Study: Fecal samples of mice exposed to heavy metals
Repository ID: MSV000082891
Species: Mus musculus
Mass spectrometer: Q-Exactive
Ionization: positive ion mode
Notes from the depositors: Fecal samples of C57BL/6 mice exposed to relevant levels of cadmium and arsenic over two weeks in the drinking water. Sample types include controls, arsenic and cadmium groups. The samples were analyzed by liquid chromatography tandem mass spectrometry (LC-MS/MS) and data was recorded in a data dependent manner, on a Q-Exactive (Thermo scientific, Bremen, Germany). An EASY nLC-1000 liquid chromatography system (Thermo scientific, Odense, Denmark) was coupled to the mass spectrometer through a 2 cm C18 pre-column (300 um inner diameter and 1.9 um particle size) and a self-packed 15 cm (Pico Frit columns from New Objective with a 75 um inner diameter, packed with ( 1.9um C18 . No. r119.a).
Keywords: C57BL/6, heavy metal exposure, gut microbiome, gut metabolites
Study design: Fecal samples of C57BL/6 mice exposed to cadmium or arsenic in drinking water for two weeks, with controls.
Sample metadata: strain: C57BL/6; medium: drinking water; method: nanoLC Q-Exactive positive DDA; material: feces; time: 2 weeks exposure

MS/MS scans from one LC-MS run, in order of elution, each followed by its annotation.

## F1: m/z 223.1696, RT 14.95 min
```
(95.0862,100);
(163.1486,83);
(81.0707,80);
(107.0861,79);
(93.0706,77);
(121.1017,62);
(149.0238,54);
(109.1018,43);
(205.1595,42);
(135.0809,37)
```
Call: Composition C14H23O2+; not identified further.
Fragment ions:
- m/z 205.1595 C14H21O+ (loss of H2O)
- m/z 163.1486 C12H19+ (loss of C2H4O2)
- m/z 135.0809 C9H11O+ (loss of C5H12O)
- m/z 121.1017 C9H13+
- m/z 109.1018 C8H13+
- m/z 107.0861 C8H11+
- m/z 95.0862 C7H11+
- m/z 93.0706 C7H9+
- m/z 81.0707 C6H9+

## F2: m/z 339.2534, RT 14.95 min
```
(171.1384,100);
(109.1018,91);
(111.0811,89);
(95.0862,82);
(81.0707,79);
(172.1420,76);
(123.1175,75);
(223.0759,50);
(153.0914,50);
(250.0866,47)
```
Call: Likely formula C20H34O4 ([M+H]+, ion C20H35O4+).
Fragment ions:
- m/z 171.1384 C10H19O2+
- m/z 153.0914 C9H13O2+
- m/z 123.1175 C9H15+
- m/z 111.0811 C7H11O+
- m/z 109.1018 C8H13+
- m/z 95.0862 C7H11+
- m/z 81.0707 C6H9+

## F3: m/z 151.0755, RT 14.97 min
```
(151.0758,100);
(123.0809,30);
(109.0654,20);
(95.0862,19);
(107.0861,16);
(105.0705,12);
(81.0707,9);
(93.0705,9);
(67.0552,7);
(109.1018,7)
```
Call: Composition C9H11O2+; not identified further.
Fragment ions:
- m/z 151.0758 precursor
- m/z 123.0809 C8H11O+ (loss of CO)
- m/z 109.0654 C7H9O+ (loss of C2H2O)
- m/z 107.0861 C8H11+ (loss of CO2)
- m/z 105.0705 C8H9+ (loss of CH2O2)
- m/z 95.0862 C7H11+ (loss of C2O2)
- m/z 93.0705 C7H9+ (loss of C2H2O2)
- m/z 81.0707 C6H9+ (loss of C3H2O2)
- m/z 67.0552 C5H7+ (loss of C4H4O2)

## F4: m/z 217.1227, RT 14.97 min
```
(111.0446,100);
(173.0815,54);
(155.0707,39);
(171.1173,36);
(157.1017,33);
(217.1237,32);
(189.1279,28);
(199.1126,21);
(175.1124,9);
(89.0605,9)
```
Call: Composition C14H17O2+; not identified further.
Fragment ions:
- m/z 217.1237 precursor
- m/z 199.1126 C14H15O+ (loss of H2O)
- m/z 189.1279 C13H17O+ (loss of CO)
- m/z 175.1124 C12H15O+ (loss of C2H2O)
- m/z 171.1173 C13H15+ (loss of CH2O2)
- m/z 157.1017 C12H13+ (loss of C2H4O2)
- m/z 111.0446 C6H7O2+

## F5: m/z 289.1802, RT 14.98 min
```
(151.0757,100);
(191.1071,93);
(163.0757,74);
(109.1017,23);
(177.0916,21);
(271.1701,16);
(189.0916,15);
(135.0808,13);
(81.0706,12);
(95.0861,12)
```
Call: Composition C18H25O3+; not identified further.
Fragment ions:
- m/z 271.1701 C18H23O2+ (loss of H2O)
- m/z 191.1071 C12H15O2+ (loss of C6H10O)
- m/z 189.0916 C12H13O2+
- m/z 177.0916 C11H13O2+
- m/z 163.0757 C10H11O2+
- m/z 151.0757 C9H11O2+
- m/z 135.0808 C9H11O+
- m/z 109.1017 C8H13+
- m/z 95.0861 C7H11+
- m/z 81.0706 C6H9+
